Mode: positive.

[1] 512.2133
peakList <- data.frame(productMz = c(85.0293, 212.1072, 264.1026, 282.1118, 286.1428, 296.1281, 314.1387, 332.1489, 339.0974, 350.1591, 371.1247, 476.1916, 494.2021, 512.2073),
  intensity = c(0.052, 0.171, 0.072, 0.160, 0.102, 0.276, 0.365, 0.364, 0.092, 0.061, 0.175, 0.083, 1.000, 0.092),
  assignment = c("C4H5O2+", "C14H14NO+", "C17H14NO2+", NA, NA, NA, "C18H20NO4+ (loss of C6H14O7)", "C18H22NO5+ (loss of C6H12O6)", NA, "C18H24NO6+ (loss of C6H10O5)", NA, "C24H30NO9+ (loss of 2 H2O)", "C24H32NO10+ (loss of H2O)", "C24H34NO11+ (precursor)"))
Which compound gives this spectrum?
Likely formula C24H33NO11 ([M+H]+, ion C24H34NO11+). Elutes at 284 s.

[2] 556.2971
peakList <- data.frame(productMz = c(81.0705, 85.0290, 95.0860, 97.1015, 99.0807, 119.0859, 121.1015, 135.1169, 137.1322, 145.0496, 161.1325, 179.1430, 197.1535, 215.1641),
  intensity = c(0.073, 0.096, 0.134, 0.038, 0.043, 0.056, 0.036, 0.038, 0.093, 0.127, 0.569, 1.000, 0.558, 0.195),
  assignment = c("C6H9+", "C4H5O2+", "C7H11+", NA, "C6H11O+", "C9H11+", NA, NA, "C10H17+", "C6H9O4+", "C12H17+", "C12H19O+", "C12H21O2+", "C12H23O3+"))
Identity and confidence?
Likely formula C24H42O13 ([M+NH4]+, ion C24H46NO13+). Class: Fatty Acyls. Elutes at 285 s.

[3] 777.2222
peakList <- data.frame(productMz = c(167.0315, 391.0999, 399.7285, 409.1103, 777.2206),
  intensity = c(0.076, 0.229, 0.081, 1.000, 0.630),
  assignment = c("C6H8NaO4+", "C17H20NaO9+", NA, "C17H22NaO10+", "C34H42NaO19+ (precursor)"))
What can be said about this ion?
3',6-Disinapoylsucrose, COc1cc(C=CC(=O)OCC2OC(OC3(CO)OC(CO)C(O)C3OC(=O)C=Cc3cc(OC)c(O)c(OC)c3)C(O)C(O)C2O)cc(OC)c1O or a close isomer (C34H42O19, [M+Na]+). Class: Cinnamic acids and derivatives. Elutes at 285 s.
Structure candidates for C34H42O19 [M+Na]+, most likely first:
  3',6-Disinapoylsucrose, COc1cc(C=CC(=O)OCC2OC(OC3(CO)OC(CO)C(O)C3OC(=O)C=Cc3cc(OC)c(O)c(OC)c3)C(O)C(O)C2O)cc(OC)c1O (0.12)
  COc1cc(C=CC(=O)OC2C(OC3(CO)OC(CO)C(O)C3OC(=O)C=Cc3cc(OC)c(O)c(OC)c3)OC(CO)C(O)C2O)cc(OC)c1O (0.09)
  Sibiricose A4, COc1cc(C=CC(=O)OC2C(CO)OC(OC3(CO)OC(CO)C(O)C3OC(=O)C=Cc3cc(OC)c(O)c(OC)c3)C(O)C2O)cc(OC)c1O (0.08)
  COc1cc(C=CC(=O)OCC2OC(CO)(OC3OC(CO)C(O)C(OC(=O)C=Cc4cc(OC)c(O)c(OC)c4)C3O)C(O)C2O)cc(OC)c1O (0.05)
  COc1cc(C=CC(=O)OCC2OC(OC3(CO)OC(COC(=O)C=Cc4cc(OC)c(O)c(OC)c4)C(O)C3O)C(O)C(O)C2O)cc(OC)c1O (0.04)
  other (0.62)

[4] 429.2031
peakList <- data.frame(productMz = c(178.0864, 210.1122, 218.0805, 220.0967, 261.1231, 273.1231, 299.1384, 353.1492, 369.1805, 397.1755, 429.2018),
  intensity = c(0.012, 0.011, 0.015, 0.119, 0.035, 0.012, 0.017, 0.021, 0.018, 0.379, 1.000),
  assignment = c(NA, NA, NA, "C12H14NO3+", "C14H17N2O3+ (loss of C9H12O3)", NA, "C17H19N2O3+ (loss of C6H10O3)", "C20H21N2O4+ (loss of C3H8O2)", "C21H25N2O4+ (loss of C2H4O2)", "C22H25N2O5+ (loss of CH4O)", "C23H29N2O6+ (precursor)"))
What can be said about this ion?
The ion is C23H29N2O6+. Class: Indoles and derivatives. Elutes at 286 s.

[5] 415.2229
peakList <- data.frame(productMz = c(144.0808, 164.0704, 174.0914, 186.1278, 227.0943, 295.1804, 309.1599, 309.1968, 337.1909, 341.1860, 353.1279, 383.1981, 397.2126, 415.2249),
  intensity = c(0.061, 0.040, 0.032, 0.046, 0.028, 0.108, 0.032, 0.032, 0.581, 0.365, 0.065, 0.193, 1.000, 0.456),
  assignment = c("C10H10N+", "C9H10NO2+", NA, "C13H16N+", NA, "C19H23N2O+ (loss of C4H8O4)", NA, NA, "C21H25N2O2+ (loss of C2H6O3)", "C20H25N2O3+ (loss of C3H6O2)", NA, NA, "C23H29N2O4+ (loss of H2O)", "C23H31N2O5+ (precursor)"))
Identity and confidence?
Likely formula C23H30N2O5 ([M+H]+, ion C23H31N2O5+). Elutes at 287 s.
Structure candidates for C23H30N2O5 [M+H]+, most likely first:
  19(S)-Hydroxyconopharyngine, COC(=O)C12CC3CC(C(C)O)C1N(CCc1c2[nH]c2cc(OC)c(OC)cc12)C3 (0.17)
  3-hydroxy-conopharyngine, CCC1CC2CC3(C(=O)OC)c4[nH]c5cc(OC)c(OC)cc5c4CCN(C2O)C13 (0.03)
  other (0.80)

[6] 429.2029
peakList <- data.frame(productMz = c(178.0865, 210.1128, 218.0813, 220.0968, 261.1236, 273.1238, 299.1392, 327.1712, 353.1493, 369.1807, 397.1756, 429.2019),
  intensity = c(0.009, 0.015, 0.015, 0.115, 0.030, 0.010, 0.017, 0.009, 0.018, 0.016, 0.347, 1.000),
  assignment = c(NA, "C11H16NO3+", "C12H12NO3+", "C12H14NO3+", "C14H17N2O3+ (loss of C9H12O3)", NA, "C17H19N2O3+ (loss of C6H10O3)", NA, "C20H21N2O4+ (loss of C3H8O2)", "C21H25N2O4+ (loss of C2H4O2)", "C22H25N2O5+ (loss of CH4O)", "C23H29N2O6+ (precursor)"))
Which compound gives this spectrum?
The ion is C23H29N2O6+. Class: Indoles and derivatives. Elutes at 287 s.

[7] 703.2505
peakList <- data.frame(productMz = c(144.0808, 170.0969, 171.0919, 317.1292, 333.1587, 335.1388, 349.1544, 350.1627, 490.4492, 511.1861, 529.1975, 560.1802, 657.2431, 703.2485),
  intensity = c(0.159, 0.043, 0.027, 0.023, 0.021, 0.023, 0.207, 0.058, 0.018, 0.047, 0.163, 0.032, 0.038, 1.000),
  assignment = c("C10H10N+", NA, "C11H11N2+", NA, "C10H23F2N4O6+", "C20H19N2O3+", "C21H21N2O3+", "C12H26F2NO8+", NA, NA, "C16H32F3N4O12+ (loss of C7H10O5)", NA, "C22H40F3N4O15+ (loss of CH2O2)", "C23H42F3N4O17+ (precursor)"))
Annotation?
Precursor ion composition C23H42F3N4O17+; no structure assigned. Elutes at 288 s.

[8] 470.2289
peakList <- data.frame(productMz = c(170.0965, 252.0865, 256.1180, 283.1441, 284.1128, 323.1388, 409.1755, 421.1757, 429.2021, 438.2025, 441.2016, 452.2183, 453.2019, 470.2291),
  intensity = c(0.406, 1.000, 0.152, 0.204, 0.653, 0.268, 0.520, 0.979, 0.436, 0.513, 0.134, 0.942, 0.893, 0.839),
  assignment = c("C12H12N+", "C12H14NO5+", "C12H18NO5+", "C17H19N2O2+ (loss of C8H13NO4)", "C13H18NO6+ (loss of C12H14N2)", "C19H19N2O3+ (loss of C6H13NO3)", "C23H25N2O5+ (loss of C2H7NO)", "C24H25N2O5+ (loss of CH7NO)", "C23H29N2O6+ (loss of C2H3N)", "C24H28N3O5+ (loss of CH4O)", "C24H29N2O6+ (loss of CH3N)", "C25H30N3O5+ (loss of H2O)", "C25H29N2O6+ (loss of NH3)", "C25H32N3O6+ (precursor)"))
What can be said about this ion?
The ion is C25H32N3O6+. Elutes at 288 s.

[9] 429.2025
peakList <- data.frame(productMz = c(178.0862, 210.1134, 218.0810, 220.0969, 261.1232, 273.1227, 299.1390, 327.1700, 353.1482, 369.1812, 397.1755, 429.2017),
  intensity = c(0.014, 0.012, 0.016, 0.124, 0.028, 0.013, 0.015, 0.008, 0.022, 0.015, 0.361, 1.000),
  assignment = c(NA, NA, "C12H12NO3+", "C12H14NO3+", "C14H17N2O3+ (loss of C9H12O3)", NA, "C17H19N2O3+ (loss of C6H10O3)", NA, NA, "C21H25N2O4+ (loss of C2H4O2)", "C22H25N2O5+ (loss of CH4O)", "C23H29N2O6+ (precursor)"))
What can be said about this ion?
The ion is C23H29N2O6+. Class: Indoles and derivatives. Elutes at 289 s.

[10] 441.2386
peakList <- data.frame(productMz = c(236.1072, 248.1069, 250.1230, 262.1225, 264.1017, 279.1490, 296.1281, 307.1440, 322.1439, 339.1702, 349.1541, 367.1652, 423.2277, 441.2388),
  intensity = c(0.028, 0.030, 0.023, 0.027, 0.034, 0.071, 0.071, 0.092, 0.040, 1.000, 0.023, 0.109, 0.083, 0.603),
  assignment = c(NA, NA, NA, NA, NA, "C18H19N2O+ (loss of C7H14O4)", "C18H18NO3+ (loss of C7H15NO2)", "C19H19N2O2+ (loss of C6H14O3)", NA, "C20H23N2O3+ (loss of C5H10O2)", NA, "C21H23N2O4+ (loss of C4H10O)", "C25H31N2O4+ (loss of H2O)", "C25H33N2O5+ (precursor)"))
Annotation?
The ion is C25H33N2O5+. Elutes at 289 s.

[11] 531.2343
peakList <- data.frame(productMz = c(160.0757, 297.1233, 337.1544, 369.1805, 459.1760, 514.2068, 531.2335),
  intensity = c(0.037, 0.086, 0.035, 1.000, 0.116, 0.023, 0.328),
  assignment = c(NA, "C17H17N2O3+", NA, "C21H25N2O4+ (loss of C6H10O5)", "C23H27N2O8+ (loss of C4H8O)", NA, "C27H35N2O9+ (precursor)"))
Best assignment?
Likely formula C27H34N2O9 ([M+H]+, ion C27H35N2O9+). Elutes at 289 s.
Structure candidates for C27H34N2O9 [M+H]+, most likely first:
  Glabratine, C=CC(CO)C1CC2c3[nH]c4cccc(OC5OC(CO)C(O)C(O)C5O)c4c3CCN2C=C1C(=O)OC (0.34)
  other (0.66)

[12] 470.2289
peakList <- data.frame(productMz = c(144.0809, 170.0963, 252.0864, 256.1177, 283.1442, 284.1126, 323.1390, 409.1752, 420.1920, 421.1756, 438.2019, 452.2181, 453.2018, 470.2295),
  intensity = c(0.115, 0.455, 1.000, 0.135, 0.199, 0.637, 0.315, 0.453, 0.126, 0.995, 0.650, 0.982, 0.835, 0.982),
  assignment = c("C10H10N+", "C12H12N+", "C12H14NO5+", "C12H18NO5+", "C17H19N2O2+ (loss of C8H13NO4)", "C13H18NO6+ (loss of C12H14N2)", "C19H19N2O3+ (loss of C6H13NO3)", "C23H25N2O5+ (loss of C2H7NO)", "C24H26N3O4+ (loss of CH6O2)", "C24H25N2O5+ (loss of CH7NO)", "C24H28N3O5+ (loss of CH4O)", "C25H30N3O5+ (loss of H2O)", "C25H29N2O6+ (loss of NH3)", "C25H32N3O6+ (precursor)"))
Identity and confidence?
Likely formula C25H31N3O6 ([M+H]+, ion C25H32N3O6+). Elutes at 289 s.

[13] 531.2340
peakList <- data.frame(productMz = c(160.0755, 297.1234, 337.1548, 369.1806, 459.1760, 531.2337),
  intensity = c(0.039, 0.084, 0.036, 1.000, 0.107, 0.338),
  assignment = c(NA, "C17H17N2O3+", NA, "C21H25N2O4+ (loss of C6H10O5)", "C23H27N2O8+ (loss of C4H8O)", "C27H35N2O9+ (precursor)"))
Annotation?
Likely formula C27H34N2O9 ([M+H]+, ion C27H35N2O9+). Elutes at 290 s.
Structure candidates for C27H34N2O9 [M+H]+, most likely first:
  Glabratine, C=CC(CO)C1CC2c3[nH]c4cccc(OC5OC(CO)C(O)C(O)C5O)c4c3CCN2C=C1C(=O)OC (0.34)
  other (0.66)

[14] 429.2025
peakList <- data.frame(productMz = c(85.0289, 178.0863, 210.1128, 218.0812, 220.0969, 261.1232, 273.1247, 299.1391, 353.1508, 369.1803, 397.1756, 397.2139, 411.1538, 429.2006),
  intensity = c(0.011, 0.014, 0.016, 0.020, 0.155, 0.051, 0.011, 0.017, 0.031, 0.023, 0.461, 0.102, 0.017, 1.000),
  assignment = c(NA, NA, NA, "C12H12NO3+", "C12H14NO3+", "C14H17N2O3+ (loss of C9H12O3)", NA, NA, "C20H21N2O4+ (loss of C3H8O2)", "C21H25N2O4+ (loss of C2H4O2)", "C22H25N2O5+ (loss of CH4O)", NA, NA, "C23H29N2O6+ (precursor)"))
Which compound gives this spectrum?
The ion is C23H29N2O6+. Class: Indoles and derivatives. Elutes at 290 s.

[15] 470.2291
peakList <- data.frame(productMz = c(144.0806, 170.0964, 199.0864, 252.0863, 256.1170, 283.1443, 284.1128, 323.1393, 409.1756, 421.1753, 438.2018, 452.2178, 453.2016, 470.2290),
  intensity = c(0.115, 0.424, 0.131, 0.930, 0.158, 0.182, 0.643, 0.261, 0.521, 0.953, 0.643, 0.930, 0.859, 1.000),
  assignment = c("C10H10N+", "C12H12N+", "C12H11N2O+", "C12H14NO5+", NA, "C17H19N2O2+ (loss of C8H13NO4)", "C13H18NO6+ (loss of C12H14N2)", "C19H19N2O3+ (loss of C6H13NO3)", "C23H25N2O5+ (loss of C2H7NO)", "C24H25N2O5+ (loss of CH7NO)", "C24H28N3O5+ (loss of CH4O)", "C25H30N3O5+ (loss of H2O)", "C25H29N2O6+ (loss of NH3)", "C25H32N3O6+ (precursor)"))
What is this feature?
Likely formula C25H31N3O6 ([M+H]+, ion C25H32N3O6+). Elutes at 291 s.

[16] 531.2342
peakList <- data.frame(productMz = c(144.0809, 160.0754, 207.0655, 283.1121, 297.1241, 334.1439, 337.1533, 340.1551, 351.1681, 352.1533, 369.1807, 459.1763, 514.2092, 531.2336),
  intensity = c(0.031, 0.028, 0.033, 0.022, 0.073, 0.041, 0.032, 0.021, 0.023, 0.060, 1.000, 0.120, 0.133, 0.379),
  assignment = c(NA, NA, NA, NA, "C17H17N2O3+", "C21H20NO3+ (loss of C6H15NO6)", NA, NA, NA, NA, "C21H25N2O4+ (loss of C6H10O5)", "C23H27N2O8+ (loss of C4H8O)", NA, "C27H35N2O9+ (precursor)"))
What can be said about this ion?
Likely formula C27H34N2O9 ([M+H]+, ion C27H35N2O9+). Elutes at 291 s.
Structure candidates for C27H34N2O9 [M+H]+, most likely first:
  Glabratine, C=CC(CO)C1CC2c3[nH]c4cccc(OC5OC(CO)C(O)C(O)C5O)c4c3CCN2C=C1C(=O)OC (0.34)
  other (0.66)

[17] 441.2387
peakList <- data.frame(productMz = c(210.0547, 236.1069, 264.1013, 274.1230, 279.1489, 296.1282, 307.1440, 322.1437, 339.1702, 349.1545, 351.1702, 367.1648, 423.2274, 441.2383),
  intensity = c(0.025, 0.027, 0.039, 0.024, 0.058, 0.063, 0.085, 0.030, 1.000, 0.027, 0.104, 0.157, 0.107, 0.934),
  assignment = c(NA, NA, NA, NA, "C18H19N2O+ (loss of C7H14O4)", "C18H18NO3+ (loss of C7H15NO2)", "C19H19N2O2+ (loss of C6H14O3)", NA, "C20H23N2O3+ (loss of C5H10O2)", NA, "C21H23N2O3+ (loss of C4H10O2)", "C21H23N2O4+ (loss of C4H10O)", "C25H31N2O4+ (loss of H2O)", "C25H33N2O5+ (precursor)"))
What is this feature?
The ion is C25H33N2O5+. Elutes at 291 s.

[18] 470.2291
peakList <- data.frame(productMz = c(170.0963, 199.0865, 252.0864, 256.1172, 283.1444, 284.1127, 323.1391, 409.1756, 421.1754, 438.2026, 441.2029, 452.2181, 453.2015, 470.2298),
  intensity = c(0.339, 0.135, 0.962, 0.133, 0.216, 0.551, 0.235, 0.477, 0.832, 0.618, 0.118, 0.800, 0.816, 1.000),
  assignment = c("C12H12N+", "C12H11N2O+", "C12H14NO5+", "C12H18NO5+", "C17H19N2O2+ (loss of C8H13NO4)", "C13H18NO6+ (loss of C12H14N2)", "C19H19N2O3+ (loss of C6H13NO3)", "C23H25N2O5+ (loss of C2H7NO)", "C24H25N2O5+ (loss of CH7NO)", "C24H28N3O5+ (loss of CH4O)", "C24H29N2O6+ (loss of CH3N)", "C25H30N3O5+ (loss of H2O)", "C25H29N2O6+ (loss of NH3)", "C25H32N3O6+ (precursor)"))
Annotation?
Likely formula C25H31N3O6 ([M+H]+, ion C25H32N3O6+). Elutes at 292 s.

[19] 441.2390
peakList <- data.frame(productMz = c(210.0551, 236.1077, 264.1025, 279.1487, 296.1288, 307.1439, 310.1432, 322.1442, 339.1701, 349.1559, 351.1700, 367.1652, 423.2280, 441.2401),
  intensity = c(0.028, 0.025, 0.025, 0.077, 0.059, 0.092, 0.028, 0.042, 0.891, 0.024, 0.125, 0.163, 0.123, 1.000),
  assignment = c(NA, NA, NA, "C18H19N2O+ (loss of C7H14O4)", "C18H18NO3+ (loss of C7H15NO2)", "C19H19N2O2+ (loss of C6H14O3)", NA, "C20H20NO3+ (loss of C5H13NO2)", "C20H23N2O3+ (loss of C5H10O2)", NA, "C21H23N2O3+ (loss of C4H10O2)", "C21H23N2O4+ (loss of C4H10O)", "C25H31N2O4+ (loss of H2O)", "C25H33N2O5+ (precursor)"))
What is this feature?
Likely formula C25H32N2O5 ([M+H]+, ion C25H33N2O5+). Elutes at 292 s.

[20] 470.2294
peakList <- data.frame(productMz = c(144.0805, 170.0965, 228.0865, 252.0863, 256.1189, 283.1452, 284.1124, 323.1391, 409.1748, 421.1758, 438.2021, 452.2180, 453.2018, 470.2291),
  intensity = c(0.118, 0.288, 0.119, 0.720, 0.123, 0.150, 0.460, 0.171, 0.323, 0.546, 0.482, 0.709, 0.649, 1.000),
  assignment = c("C10H10N+", "C12H12N+", "C10H14NO5+", "C12H14NO5+", "C12H18NO5+", "C17H19N2O2+ (loss of C8H13NO4)", "C13H18NO6+ (loss of C12H14N2)", "C19H19N2O3+ (loss of C6H13NO3)", "C23H25N2O5+ (loss of C2H7NO)", "C24H25N2O5+ (loss of CH7NO)", "C24H28N3O5+ (loss of CH4O)", "C25H30N3O5+ (loss of H2O)", "C25H29N2O6+ (loss of NH3)", "C25H32N3O6+ (precursor)"))
Identity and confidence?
Likely formula C25H31N3O6 ([M+H]+, ion C25H32N3O6+). Elutes at 293 s.

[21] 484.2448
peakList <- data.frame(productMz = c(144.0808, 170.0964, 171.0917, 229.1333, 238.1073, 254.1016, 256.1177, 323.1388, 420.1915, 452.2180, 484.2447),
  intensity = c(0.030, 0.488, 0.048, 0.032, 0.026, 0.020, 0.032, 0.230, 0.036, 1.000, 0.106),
  assignment = c(NA, "C12H12N+", "C11H11N2+", NA, NA, NA, NA, "C19H19N2O3+ (loss of C7H15NO3)", NA, "C25H30N3O5+ (loss of CH4O)", "C26H34N3O6+ (precursor)"))
What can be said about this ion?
Likely formula C26H33N3O6 ([M+H]+, ion C26H34N3O6+). Elutes at 294 s.

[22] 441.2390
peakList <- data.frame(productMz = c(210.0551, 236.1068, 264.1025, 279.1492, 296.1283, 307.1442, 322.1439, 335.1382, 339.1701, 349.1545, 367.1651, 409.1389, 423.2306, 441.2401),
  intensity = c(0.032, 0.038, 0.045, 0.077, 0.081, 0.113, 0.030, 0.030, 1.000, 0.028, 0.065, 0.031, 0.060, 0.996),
  assignment = c(NA, NA, "C17H14NO2+ (loss of C8H19NO3)", "C18H19N2O+ (loss of C7H14O4)", "C18H18NO3+ (loss of C7H15NO2)", "C19H19N2O2+ (loss of C6H14O3)", NA, NA, "C20H23N2O3+ (loss of C5H10O2)", NA, "C21H23N2O4+ (loss of C4H10O)", NA, NA, "C25H33N2O5+ (precursor)"))
Which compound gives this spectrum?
Likely formula C25H32N2O5 ([M+H]+, ion C25H33N2O5+). Elutes at 295 s.

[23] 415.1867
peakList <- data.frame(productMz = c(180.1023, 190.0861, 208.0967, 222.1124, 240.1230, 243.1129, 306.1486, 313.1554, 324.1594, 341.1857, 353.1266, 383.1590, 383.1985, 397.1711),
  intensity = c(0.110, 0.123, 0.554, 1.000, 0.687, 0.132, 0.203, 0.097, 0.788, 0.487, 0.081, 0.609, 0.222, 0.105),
  assignment = c("C10H14NO2+", "C11H12NO2+", "C11H14NO3+", "C12H16NO3+ (loss of C10H11NO3)", "C12H18NO4+ (loss of C10H9NO2)", "C14H15N2O2+ (loss of C8H12O4)", "C20H20NO2+ (loss of C2H7NO4)", "C18H21N2O3+ (loss of C4H6O3)", "C20H22NO3+ (loss of C2H5NO3)", "C20H25N2O3+ (loss of C2H2O3)", NA, NA, NA, NA))
Which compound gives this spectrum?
The ion is C22H27N2O6+. Elutes at 295 s.

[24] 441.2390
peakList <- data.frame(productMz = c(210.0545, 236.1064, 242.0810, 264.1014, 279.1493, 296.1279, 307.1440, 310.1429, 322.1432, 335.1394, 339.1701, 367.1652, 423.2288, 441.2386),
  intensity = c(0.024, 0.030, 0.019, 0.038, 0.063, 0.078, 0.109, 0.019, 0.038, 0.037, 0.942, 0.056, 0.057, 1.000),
  assignment = c(NA, NA, NA, "C17H14NO2+ (loss of C8H19NO3)", "C18H19N2O+ (loss of C7H14O4)", "C18H18NO3+ (loss of C7H15NO2)", "C19H19N2O2+ (loss of C6H14O3)", NA, "C20H20NO3+ (loss of C5H13NO2)", NA, "C20H23N2O3+ (loss of C5H10O2)", "C21H23N2O4+ (loss of C4H10O)", "C25H31N2O4+ (loss of H2O)", "C25H33N2O5+ (precursor)"))
What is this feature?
Likely formula C25H32N2O5 ([M+H]+, ion C25H33N2O5+). Elutes at 296 s.

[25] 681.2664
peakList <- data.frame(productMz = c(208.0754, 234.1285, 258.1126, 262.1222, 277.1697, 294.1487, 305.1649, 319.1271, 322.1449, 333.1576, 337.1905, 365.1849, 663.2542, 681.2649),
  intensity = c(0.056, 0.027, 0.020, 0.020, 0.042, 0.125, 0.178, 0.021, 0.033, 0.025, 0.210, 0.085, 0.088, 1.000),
  assignment = c("C14H10NO+", NA, "C15H16NO3+", "C18H16NO+", "C19H21N2+", "C19H20NO2+", "C20H21N2O+", NA, NA, NA, NA, NA, "C33H39ClF3N4O5+ (loss of H2O)", "C33H41ClF3N4O6+ (precursor)"))
Annotation?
Level 4: C33H40ClF3N4O6 | [M+H]+. Elutes at 296 s.

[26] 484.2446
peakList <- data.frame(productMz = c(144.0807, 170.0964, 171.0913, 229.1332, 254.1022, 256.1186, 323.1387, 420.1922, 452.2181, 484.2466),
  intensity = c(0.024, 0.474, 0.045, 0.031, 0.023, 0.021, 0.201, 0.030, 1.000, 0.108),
  assignment = c(NA, "C12H12N+", "C11H11N2+", NA, NA, NA, "C19H19N2O3+ (loss of C7H15NO3)", NA, "C25H30N3O5+ (loss of CH4O)", "C26H34N3O6+ (precursor)"))
What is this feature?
Likely formula C26H33N3O6 ([M+H]+, ion C26H34N3O6+). Elutes at 297 s.

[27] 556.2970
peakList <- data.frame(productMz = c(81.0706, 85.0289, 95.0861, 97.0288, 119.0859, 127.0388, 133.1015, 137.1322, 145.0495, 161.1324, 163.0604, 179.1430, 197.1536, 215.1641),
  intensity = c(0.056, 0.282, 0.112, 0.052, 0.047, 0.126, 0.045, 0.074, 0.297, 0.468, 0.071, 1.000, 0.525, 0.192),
  assignment = c("C6H9+", "C4H5O2+", "C7H11+", "C5H5O2+", "C9H11+", "C6H7O3+", "C10H13+", "C10H17+", "C6H9O4+", "C12H17+", "C6H11O5+", "C12H19O+", "C12H21O2+", "C12H23O3+"))
Annotation?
Likely formula C24H42O13 ([M+NH4]+, ion C24H46NO13+). Class: Fatty Acyls. Elutes at 297 s.

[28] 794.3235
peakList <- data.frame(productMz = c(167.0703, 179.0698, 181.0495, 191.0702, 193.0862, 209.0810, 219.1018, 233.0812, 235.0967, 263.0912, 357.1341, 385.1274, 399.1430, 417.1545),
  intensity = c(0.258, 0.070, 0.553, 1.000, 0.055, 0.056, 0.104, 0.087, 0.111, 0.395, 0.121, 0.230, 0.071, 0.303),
  assignment = c("C9H11O3+", "C10H11O3+", "C9H9O4+", "C11H11O3+", "C11H13O3+", "C11H13O4+", "C13H15O3+", "C13H13O4+", "C13H15O4+", "C14H15O5+", "C20H21O6+", "C21H21O7+", "C22H23O7+", "C22H25O8+"))
Best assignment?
Likely formula C38H48O17 ([M+NH4]+, ion C38H52NO17+). Class: Lignan glycosides. Elutes at 298 s.

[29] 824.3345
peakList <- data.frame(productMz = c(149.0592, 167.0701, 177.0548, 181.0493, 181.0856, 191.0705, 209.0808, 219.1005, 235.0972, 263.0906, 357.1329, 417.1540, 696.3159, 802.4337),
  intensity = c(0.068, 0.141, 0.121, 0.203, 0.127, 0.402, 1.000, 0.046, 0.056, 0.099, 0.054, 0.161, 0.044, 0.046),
  assignment = c("C9H9O2+", "C9H11O3+", "C10H9O3+", "C9H9O4+", "C10H13O3+", "C11H11O3+", "C11H13O4+", NA, "C13H15O4+", "C14H15O5+", "C20H21O6+", "C22H25O8+", NA, NA))
Annotation?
Likely formula C39H50O18 ([M+NH4]+, ion C39H54NO18+). Class: Lignan glycosides. Elutes at 301 s.
Structure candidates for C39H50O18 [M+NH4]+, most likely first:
  COc1cc(C2OCC3C(c4cc(OC)c(OC(CO)C(O)c5cc(OC)c(OC6OC(CO)C(O)C(O)C6O)c(OC)c5)c(OC)c4)OCC23)cc(OC)c1O (0.09)
  COc1cc(C(O)C(CO)Oc2c(OC)cc(C3OCC4C(c5cc(OC)c(OC6OC(CO)C(O)C(O)C6O)c(OC)c5)OCC34)cc2OC)cc(OC)c1O (0.07)
  other (0.84)

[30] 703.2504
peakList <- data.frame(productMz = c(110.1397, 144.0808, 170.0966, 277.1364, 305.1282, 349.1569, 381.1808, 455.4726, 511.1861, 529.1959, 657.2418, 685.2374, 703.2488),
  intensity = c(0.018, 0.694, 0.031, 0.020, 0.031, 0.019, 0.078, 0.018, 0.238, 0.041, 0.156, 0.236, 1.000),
  assignment = c(NA, "C10H10N+", "C12H12N+", NA, "C19H17N2O2+", NA, NA, NA, "C28H29F2N2O3S+ (loss of C7H12O6)", NA, "C34H40FNO9S+•", "C35H39F2N2O8S+ (loss of H2O)", "C35H41F2N2O9S+ (precursor)"))
Which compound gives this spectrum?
Level 4: C35H40F2N2O9S | [M+H]+. Elutes at 301 s.

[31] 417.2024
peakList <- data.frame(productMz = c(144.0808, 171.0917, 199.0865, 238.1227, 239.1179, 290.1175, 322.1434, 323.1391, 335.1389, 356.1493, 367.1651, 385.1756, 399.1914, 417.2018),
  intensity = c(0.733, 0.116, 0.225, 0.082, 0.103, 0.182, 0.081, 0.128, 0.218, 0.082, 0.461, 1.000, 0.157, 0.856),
  assignment = c("C10H10N+", "C11H11N2+", "C12H11N2O+", "C16H16NO+ (loss of C6H13NO5)", "C15H15N2O+ (loss of C7H14O5)", "C19H16NO2+ (loss of C3H13NO4)", "C20H20NO3+ (loss of C2H9NO3)", "C19H19N2O3+ (loss of C3H10O3)", "C20H19N2O3+ (loss of C2H10O3)", "C20H22NO5+ (loss of C2H7NO)", "C21H23N2O4+ (loss of CH6O2)", "C21H25N2O5+ (loss of CH4O)", "C22H27N2O5+ (loss of H2O)", "C22H29N2O6+ (precursor)"))
Best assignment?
Likely formula C22H28N2O6 ([M+H]+, ion C22H29N2O6+). Elutes at 301 s.

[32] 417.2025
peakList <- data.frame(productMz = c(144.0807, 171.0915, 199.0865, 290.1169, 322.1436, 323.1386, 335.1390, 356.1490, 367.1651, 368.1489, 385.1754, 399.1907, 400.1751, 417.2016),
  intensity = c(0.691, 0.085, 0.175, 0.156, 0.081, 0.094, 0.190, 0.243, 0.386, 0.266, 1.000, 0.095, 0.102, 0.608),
  assignment = c("C10H10N+", "C11H11N2+", "C12H11N2O+", "C19H16NO2+ (loss of C3H13NO4)", "C20H20NO3+ (loss of C2H9NO3)", "C19H19N2O3+ (loss of C3H10O3)", "C20H19N2O3+ (loss of C2H10O3)", "C20H22NO5+ (loss of C2H7NO)", "C21H23N2O4+ (loss of CH6O2)", "C21H22NO5+ (loss of CH7NO)", "C21H25N2O5+ (loss of CH4O)", "C22H27N2O5+ (loss of H2O)", "C22H26NO6+ (loss of NH3)", "C22H29N2O6+ (precursor)"))
What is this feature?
Likely formula C22H28N2O6 ([M+H]+, ion C22H29N2O6+). Elutes at 302 s.

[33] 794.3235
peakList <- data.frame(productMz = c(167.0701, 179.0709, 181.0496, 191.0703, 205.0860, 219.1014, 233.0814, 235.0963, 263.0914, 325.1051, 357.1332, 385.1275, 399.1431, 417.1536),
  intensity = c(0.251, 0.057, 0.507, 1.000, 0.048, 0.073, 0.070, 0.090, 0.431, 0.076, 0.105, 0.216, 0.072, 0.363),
  assignment = c("C9H11O3+", "C10H11O3+", "C9H9O4+", "C11H11O3+", "C12H13O3+", "C13H15O3+", "C13H13O4+", "C13H15O4+", "C14H15O5+", NA, "C20H21O6+", "C21H21O7+", "C22H23O7+", "C22H25O8+"))
Identity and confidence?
Likely formula C38H48O17 ([M+NH4]+, ion C38H52NO17+). Class: Lignan glycosides. Elutes at 305 s.

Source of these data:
Organism: Phyla scaberrima
Instrument: Orbitrap Fusion
Study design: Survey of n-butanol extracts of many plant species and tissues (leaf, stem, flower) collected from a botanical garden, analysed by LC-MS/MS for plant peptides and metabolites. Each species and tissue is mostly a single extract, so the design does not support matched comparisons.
Material: leaf
Setting: botanical garden, adult live plants
Project: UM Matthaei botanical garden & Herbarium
